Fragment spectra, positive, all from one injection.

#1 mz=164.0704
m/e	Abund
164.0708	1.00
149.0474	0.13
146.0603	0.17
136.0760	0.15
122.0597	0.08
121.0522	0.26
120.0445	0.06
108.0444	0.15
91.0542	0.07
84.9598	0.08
Likely formula C9H9NO2 ([M+H]+, ion C9H10NO2+). Retention 7.9 min.
Annotated peaks: 164.0708: C9H10NO2+ precursor; 149.0474: C8H7NO2+•; 146.0603: C9H8NO+ loss of H2O; 136.0760: C8H10NO+ loss of CO; 122.0597: C7H8NO+ loss of C2H2O; 121.0522: C7H7NO+•; 120.0445: C7H6NO+ loss of C2H4O; 108.0444: C6H6NO+ loss of C3H4O; 91.0542: C7H7+ loss of C2H3NO2
Candidates for C9H9NO2 [M+H]+, with the chance of each: 3,4-dihydro-2H-quinolizine-1,6-dione, O=C1CCCn2c1cccc2=O (0.18); 3-hydroxy-5-methyl-5,6-dihydrocyclopenta[b]pyridin-7-one, CC1CC(=O)c2ncc(O)cc21 (0.14); not listed (0.68)

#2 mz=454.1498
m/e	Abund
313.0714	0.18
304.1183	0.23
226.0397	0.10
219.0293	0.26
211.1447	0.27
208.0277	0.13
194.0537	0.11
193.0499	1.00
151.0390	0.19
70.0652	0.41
No annotation. Retention 7.9 min.

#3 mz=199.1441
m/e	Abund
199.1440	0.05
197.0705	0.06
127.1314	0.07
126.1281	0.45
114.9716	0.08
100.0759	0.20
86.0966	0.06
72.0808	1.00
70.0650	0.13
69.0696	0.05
Ion formula C10H19N2O2+; adduct and structure open. Retention 7.9 min.
Annotated peaks: 199.1440: C10H19N2O2+ precursor; 126.1281: C8H16N+ loss of C2H3NO2; 100.0759: C5H10NO+ loss of C5H9NO; 86.0966: C5H12N+ loss of C5H7NO2; 72.0808: C4H10N+ loss of C6H9NO2; 70.0650: C4H8N+ loss of C6H11NO2; 69.0696: C5H9+ loss of C5H10N2O2

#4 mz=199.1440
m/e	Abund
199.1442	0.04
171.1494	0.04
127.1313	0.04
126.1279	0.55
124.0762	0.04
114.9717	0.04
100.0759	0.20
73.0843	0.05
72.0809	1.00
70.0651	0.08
Ion formula C10H19N2O2+; adduct and structure open. Likely class: Carboxylic acids and derivatives. Retention 8.0 min.
Annotated peaks: 199.1442: C10H19N2O2+ precursor; 126.1279: C8H16N+ loss of C2H3NO2; 124.0762: C7H10NO+ loss of C3H9NO; 100.0759: C5H10NO+ loss of C5H9NO; 72.0809: C4H10N+ loss of C6H9NO2; 70.0651: C4H8N+ loss of C6H11NO2

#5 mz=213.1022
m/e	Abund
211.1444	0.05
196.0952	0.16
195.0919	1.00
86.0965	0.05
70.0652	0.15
Likely formula C13H12N2O ([M+H]+, ion C13H13N2O+). Retention 8.0 min.
Annotated peaks: 195.0919: C13H11N2+ loss of H2O; 70.0652: C4H8N+ loss of C9H5NO
Candidates for C13H12N2O [M+H]+, with the chance of each: Cordysinin C, CC(O)c1nccc2c1[nH]c1ccccc12 (0.24); 2-(9H-beta-Carbolin-1-yl)ethanol, OCCc1nccc2c1[nH]c1ccccc12 (0.17); 2-(1H-perimidin-2-yl)ethanol, OCCC1=Nc2cccc3cccc(c23)N1 (0.06); 1-(1H-perimidin-2-yl)ethanol, CC(O)C1=Nc2cccc3cccc(c23)N1 (0.05); not listed (0.48)

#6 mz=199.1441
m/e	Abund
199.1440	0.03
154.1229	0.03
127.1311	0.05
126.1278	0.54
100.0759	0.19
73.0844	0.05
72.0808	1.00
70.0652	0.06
Ion formula C10H19N2O2+; adduct and structure open. Retention 8.0 min.
Annotated peaks: 199.1440: C10H19N2O2+ precursor; 126.1278: C8H16N+ loss of C2H3NO2; 100.0759: C5H10NO+ loss of C5H9NO; 72.0808: C4H10N+ loss of C6H9NO2; 70.0652: C4H8N+ loss of C6H11NO2

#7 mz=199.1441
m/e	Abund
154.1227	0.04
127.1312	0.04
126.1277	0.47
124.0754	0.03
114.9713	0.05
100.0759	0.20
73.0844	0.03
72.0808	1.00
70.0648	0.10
Ion formula C10H19N2O2+; adduct and structure open. Retention 8.0 min.
Annotated peaks: 154.1227: C9H16NO+ loss of CH3NO; 126.1277: C8H16N+ loss of C2H3NO2; 100.0759: C5H10NO+ loss of C5H9NO; 72.0808: C4H10N+ loss of C6H9NO2; 70.0648: C4H8N+ loss of C6H11NO2

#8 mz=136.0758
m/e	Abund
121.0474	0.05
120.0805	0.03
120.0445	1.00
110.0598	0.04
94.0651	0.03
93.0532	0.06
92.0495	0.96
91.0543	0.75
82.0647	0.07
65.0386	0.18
Ion formula C8H10NO+; adduct and structure open. Retention 8.1 min.
Annotated peaks: 120.0445: C7H6NO+ loss of CH4; 110.0598: C6H8NO+ loss of C2H2; 92.0495: C6H6N+ loss of C2H4O; 91.0543: C7H7+ loss of CH3NO; 82.0647: C5H8N+ loss of C3H2O; 65.0386: C5H5+ loss of C3H5NO

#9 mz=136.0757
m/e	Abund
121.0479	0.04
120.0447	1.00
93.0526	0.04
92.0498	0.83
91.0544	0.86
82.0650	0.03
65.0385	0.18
Ion formula C8H10NO+; adduct and structure open. Retention 8.1 min.
Annotated peaks: 120.0447: C7H6NO+ loss of CH4; 92.0498: C6H6N+ loss of C2H4O; 91.0544: C7H7+ loss of CH3NO; 65.0385: C5H5+ loss of C3H5NO

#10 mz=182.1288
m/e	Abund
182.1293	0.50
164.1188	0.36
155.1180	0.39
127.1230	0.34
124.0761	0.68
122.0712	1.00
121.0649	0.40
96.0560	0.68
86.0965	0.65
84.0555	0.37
Likely formula C9H15N3O ([M+H]+, ion C9H16N3O+). Retention 8.2 min.
Annotated peaks: 182.1293: C9H16N3O+ precursor; 164.1188: C9H14N3+ loss of H2O; 155.1180: C8H15N2O+ loss of HCN; 127.1230: C7H15N2+ loss of C2HNO; 124.0761: C7H10NO+ loss of C2H6N2; 122.0712: C6H8N3+ loss of C3H8O; 121.0649: C8H9O+ loss of CH7N3; 96.0560: C4H6N3+ loss of C5H10O; 86.0965: C5H12N+ loss of C4H4N2O; 84.0555: C3H6N3+ loss of C6H10O

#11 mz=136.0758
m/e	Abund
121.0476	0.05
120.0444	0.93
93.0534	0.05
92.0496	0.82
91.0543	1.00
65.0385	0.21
Ion formula C8H10NO+; adduct and structure open. Retention 8.2 min.
Annotated peaks: 120.0444: C7H6NO+ loss of CH4; 92.0496: C6H6N+ loss of C2H4O; 91.0543: C7H7+ loss of CH3NO; 65.0385: C5H5+ loss of C3H5NO

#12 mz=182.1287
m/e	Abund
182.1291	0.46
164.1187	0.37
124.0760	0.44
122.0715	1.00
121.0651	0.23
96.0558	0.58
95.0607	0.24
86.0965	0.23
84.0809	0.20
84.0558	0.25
Likely formula C9H15N3O ([M+H]+, ion C9H16N3O+). Retention 8.2 min.
Annotated peaks: 182.1291: C9H16N3O+ precursor; 164.1187: C9H14N3+ loss of H2O; 124.0760: C7H10NO+ loss of C2H6N2; 122.0715: C6H8N3+ loss of C3H8O; 121.0651: C8H9O+ loss of CH7N3; 96.0558: C4H6N3+ loss of C5H10O; 95.0607: C5H7N2+ loss of C4H9NO; 86.0965: C5H12N+ loss of C4H4N2O; 84.0809: C5H10N+ loss of C4H6N2O; 84.0558: C3H6N3+ loss of C6H10O

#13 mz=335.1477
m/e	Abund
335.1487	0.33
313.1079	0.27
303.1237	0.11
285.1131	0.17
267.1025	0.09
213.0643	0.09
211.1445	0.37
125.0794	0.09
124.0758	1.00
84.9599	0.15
No annotation. Retention 8.3 min.

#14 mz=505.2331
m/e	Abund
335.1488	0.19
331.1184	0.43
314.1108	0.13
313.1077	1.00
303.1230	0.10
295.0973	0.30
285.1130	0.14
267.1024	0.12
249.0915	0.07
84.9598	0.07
No annotation. Retention 8.3 min.

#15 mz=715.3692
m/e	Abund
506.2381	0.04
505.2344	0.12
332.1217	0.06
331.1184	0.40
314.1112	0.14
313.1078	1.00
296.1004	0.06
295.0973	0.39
No annotation. Retention 8.4 min.

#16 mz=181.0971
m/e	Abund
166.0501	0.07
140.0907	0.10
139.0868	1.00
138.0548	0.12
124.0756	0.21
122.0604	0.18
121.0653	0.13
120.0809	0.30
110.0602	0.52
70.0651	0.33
Ion formula C9H13N2O2+; adduct and structure open. Retention 8.6 min.
Annotated peaks: 139.0868: C7H11N2O+ loss of C2H2O; 138.0548: C7H8NO2+ loss of C2H5N; 124.0756: C7H10NO+ loss of C2H3NO; 122.0604: C7H8NO+ loss of C2H5NO; 121.0653: C8H9O+ loss of CH4N2O; 120.0809: C8H10N+ loss of CH3NO2; 110.0602: C6H8NO+ loss of C3H5NO; 70.0651: C4H8N+ loss of C5H5NO2

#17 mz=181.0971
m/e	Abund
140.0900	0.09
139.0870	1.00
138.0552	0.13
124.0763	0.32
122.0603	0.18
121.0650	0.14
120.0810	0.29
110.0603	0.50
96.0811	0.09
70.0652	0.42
Ion formula C9H13N2O2+; adduct and structure open. Retention 8.6 min.
Annotated peaks: 139.0870: C7H11N2O+ loss of C2H2O; 138.0552: C7H8NO2+ loss of C2H5N; 124.0763: C7H10NO+ loss of C2H3NO; 122.0603: C7H8NO+ loss of C2H5NO; 121.0650: C8H9O+ loss of CH4N2O; 120.0810: C8H10N+ loss of CH3NO2; 110.0603: C6H8NO+ loss of C3H5NO; 96.0811: C6H10N+ loss of C3H3NO2; 70.0652: C4H8N+ loss of C5H5NO2

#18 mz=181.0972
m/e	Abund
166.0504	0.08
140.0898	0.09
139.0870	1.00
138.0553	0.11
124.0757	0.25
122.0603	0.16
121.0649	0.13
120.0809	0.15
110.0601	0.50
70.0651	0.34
Ion formula C9H13N2O2+; adduct and structure open. Retention 8.6 min.
Annotated peaks: 139.0870: C7H11N2O+ loss of C2H2O; 138.0553: C7H8NO2+ loss of C2H5N; 124.0757: C7H10NO+ loss of C2H3NO; 122.0603: C7H8NO+ loss of C2H5NO; 121.0649: C8H9O+ loss of CH4N2O; 120.0809: C8H10N+ loss of CH3NO2; 110.0601: C6H8NO+ loss of C3H5NO; 70.0651: C4H8N+ loss of C5H5NO2

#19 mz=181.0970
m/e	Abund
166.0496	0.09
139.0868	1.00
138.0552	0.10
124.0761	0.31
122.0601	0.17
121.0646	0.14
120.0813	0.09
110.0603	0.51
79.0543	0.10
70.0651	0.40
Ion formula C9H13N2O2+; adduct and structure open. Retention 8.6 min.
Annotated peaks: 139.0868: C7H11N2O+ loss of C2H2O; 138.0552: C7H8NO2+ loss of C2H5N; 124.0761: C7H10NO+ loss of C2H3NO; 122.0601: C7H8NO+ loss of C2H5NO; 121.0646: C8H9O+ loss of CH4N2O; 120.0813: C8H10N+ loss of CH3NO2; 110.0603: C6H8NO+ loss of C3H5NO; 79.0543: C6H7+ loss of C3H6N2O2; 70.0651: C4H8N+ loss of C5H5NO2

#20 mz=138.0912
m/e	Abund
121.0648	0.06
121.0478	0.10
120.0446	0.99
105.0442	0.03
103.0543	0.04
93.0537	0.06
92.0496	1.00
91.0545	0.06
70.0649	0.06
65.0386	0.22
Ion formula C8H12NO+; adduct and structure open. Retention 8.7 min.
Annotated peaks: 121.0648: C8H9O+ loss of NH3; 103.0543: C8H7+ loss of H2O + NH3; 92.0496: C6H6N+ loss of C2H6O; 91.0545: C7H7+ loss of CH5NO; 70.0649: C4H8N+ loss of C4H4O; 65.0386: C5H5+ loss of C3H7NO

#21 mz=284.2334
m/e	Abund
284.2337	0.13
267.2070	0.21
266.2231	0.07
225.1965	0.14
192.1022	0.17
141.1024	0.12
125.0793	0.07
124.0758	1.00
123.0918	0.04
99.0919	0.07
Likely formula C15H29N3O2 ([M+H]+, ion C15H30N3O2+). Retention 8.8 min.
Annotated peaks: 284.2337: C15H30N3O2+ precursor; 267.2070: C15H27N2O2+ loss of NH3; 266.2231: C15H28N3O+ loss of H2O; 225.1965: C13H25N2O+ loss of C2H5NO; 141.1024: C7H13N2O+ loss of C8H17NO; 124.0758: C7H10NO+ loss of C8H20N2O; 123.0918: C7H11N2+ loss of C8H19NO2; 99.0919: C5H11N2+ loss of C10H19NO2

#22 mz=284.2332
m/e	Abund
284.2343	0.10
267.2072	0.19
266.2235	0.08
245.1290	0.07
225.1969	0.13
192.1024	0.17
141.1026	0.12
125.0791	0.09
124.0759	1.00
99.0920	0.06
Likely formula C15H29N3O2 ([M+H]+, ion C15H30N3O2+). Retention 8.8 min.
Annotated peaks: 284.2343: C15H30N3O2+ precursor; 267.2072: C15H27N2O2+ loss of NH3; 266.2235: C15H28N3O+ loss of H2O; 225.1969: C13H25N2O+ loss of C2H5NO; 141.1026: C7H13N2O+ loss of C8H17NO; 124.0759: C7H10NO+ loss of C8H20N2O; 99.0920: C5H11N2+ loss of C10H19NO2

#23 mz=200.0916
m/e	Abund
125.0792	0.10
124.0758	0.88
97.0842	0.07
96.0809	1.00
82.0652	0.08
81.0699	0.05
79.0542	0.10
Ion formula C9H14NO4+; adduct and structure open. Retention 9.1 min.
Annotated peaks: 124.0758: C7H10NO+ loss of C2H4O3; 96.0809: C6H10N+ loss of C3H4O4; 82.0652: C5H8N+ loss of C4H6O4; 81.0699: C6H9+ loss of C3H5NO4; 79.0542: C6H7+ loss of C3H7NO4

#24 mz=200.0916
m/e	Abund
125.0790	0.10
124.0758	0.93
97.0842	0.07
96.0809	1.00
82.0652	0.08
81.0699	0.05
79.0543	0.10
Ion formula C9H14NO4+; adduct and structure open. Retention 9.1 min.
Annotated peaks: 124.0758: C7H10NO+ loss of C2H4O3; 96.0809: C6H10N+ loss of C3H4O4; 82.0652: C5H8N+ loss of C4H6O4; 81.0699: C6H9+ loss of C3H5NO4; 79.0543: C6H7+ loss of C3H7NO4

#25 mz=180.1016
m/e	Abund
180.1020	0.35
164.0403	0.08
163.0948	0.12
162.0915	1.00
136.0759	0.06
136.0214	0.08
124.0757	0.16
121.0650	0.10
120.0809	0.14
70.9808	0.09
Likely formula C10H13NO2 ([M+H]+, ion C10H14NO2+). Retention 9.2 min.
Annotated peaks: 180.1020: C10H14NO2+ precursor; 162.0915: C10H12NO+ loss of H2O; 136.0759: C8H10NO+ loss of C2H4O; 124.0757: C7H10NO+ loss of C3H4O; 121.0650: C8H9O+ loss of C2H5NO; 120.0809: C8H10N+ loss of C2H4O2

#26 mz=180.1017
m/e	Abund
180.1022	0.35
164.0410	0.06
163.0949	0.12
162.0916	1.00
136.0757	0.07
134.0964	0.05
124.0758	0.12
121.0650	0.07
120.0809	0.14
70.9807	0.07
Likely formula C10H13NO2 ([M+H]+, ion C10H14NO2+). Retention 9.2 min.
Annotated peaks: 180.1022: C10H14NO2+ precursor; 162.0916: C10H12NO+ loss of H2O; 136.0757: C8H10NO+ loss of C2H4O; 134.0964: C9H12N+ loss of CH2O2; 124.0758: C7H10NO+ loss of C3H4O; 121.0650: C8H9O+ loss of C2H5NO; 120.0809: C8H10N+ loss of C2H4O2

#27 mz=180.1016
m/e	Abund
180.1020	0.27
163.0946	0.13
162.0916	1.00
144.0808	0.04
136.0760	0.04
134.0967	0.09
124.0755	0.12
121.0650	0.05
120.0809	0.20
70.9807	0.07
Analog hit: 5-acetyl-2,6-dimethyl-2,3-dihydro-1H-pyridin-4-one | CC(=O)C1=C(C)NC(C)CC1=O | [M+H]+ | delta +12.0000 | +C. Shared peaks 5, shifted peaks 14. That gives C10H13NO2 ([M+H]+). The scaffold is a hypothesis. Retention 9.2 min.
Annotated peaks: 180.1020: C10H14NO2+ precursor; 162.0916: C10H12NO+ loss of H2O; 144.0808: C10H10N+ loss of 2 H2O; 134.0967: C9H12N+ loss of CH2O2; 121.0650: C8H9O+ loss of C2H5NO; 120.0809: C8H10N+ loss of C2H4O2

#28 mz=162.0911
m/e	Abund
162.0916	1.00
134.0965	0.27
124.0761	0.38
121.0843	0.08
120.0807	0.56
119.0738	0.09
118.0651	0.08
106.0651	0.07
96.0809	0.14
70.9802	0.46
Ion formula C10H12NO+; adduct and structure open. Retention 9.3 min.
Annotated peaks: 162.0916: C10H12NO+ precursor; 134.0965: C9H12N+ loss of CO; 124.0761: C7H10NO+ loss of C3H2; 120.0807: C8H10N+ loss of C2H2O; 119.0738: C8H9N+•; 118.0651: C8H8N+ loss of C2H4O; 106.0651: C7H8N+ loss of C3H4O; 96.0809: C6H10N+ loss of C4H2O

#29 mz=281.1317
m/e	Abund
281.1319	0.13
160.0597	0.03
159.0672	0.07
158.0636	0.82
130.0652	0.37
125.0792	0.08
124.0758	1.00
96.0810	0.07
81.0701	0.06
Ion formula probably C14H21N2O2S+. Retention 9.3 min.
Annotated peaks: 281.1319: C14H21N2O2S+ precursor; 158.0636: C7H12NOS+ loss of C7H9NO; 130.0652: C9H8N+ loss of C5H13NO2S; 124.0758: C7H10NO+ loss of C7H11NOS; 96.0810: C6H10N+ loss of C8H11NO2S; 81.0701: C6H9+

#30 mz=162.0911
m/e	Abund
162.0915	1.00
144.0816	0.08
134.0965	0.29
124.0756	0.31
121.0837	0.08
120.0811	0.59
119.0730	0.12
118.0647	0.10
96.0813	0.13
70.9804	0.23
Ion formula C10H12NO+; adduct and structure open. Retention 9.3 min.
Annotated peaks: 162.0915: C10H12NO+ precursor; 144.0816: C10H10N+ loss of H2O; 134.0965: C9H12N+ loss of CO; 124.0756: C7H10NO+ loss of C3H2; 120.0811: C8H10N+ loss of C2H2O; 119.0730: C8H9N+•; 118.0647: C8H8N+ loss of C2H4O; 96.0813: C6H10N+ loss of C4H2O

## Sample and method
Organism: Streptomyces
Mass spectrometer: maXis
Preparation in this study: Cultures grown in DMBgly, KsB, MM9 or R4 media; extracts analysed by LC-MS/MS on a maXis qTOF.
Sample: medium: R4; strain: SW4
Data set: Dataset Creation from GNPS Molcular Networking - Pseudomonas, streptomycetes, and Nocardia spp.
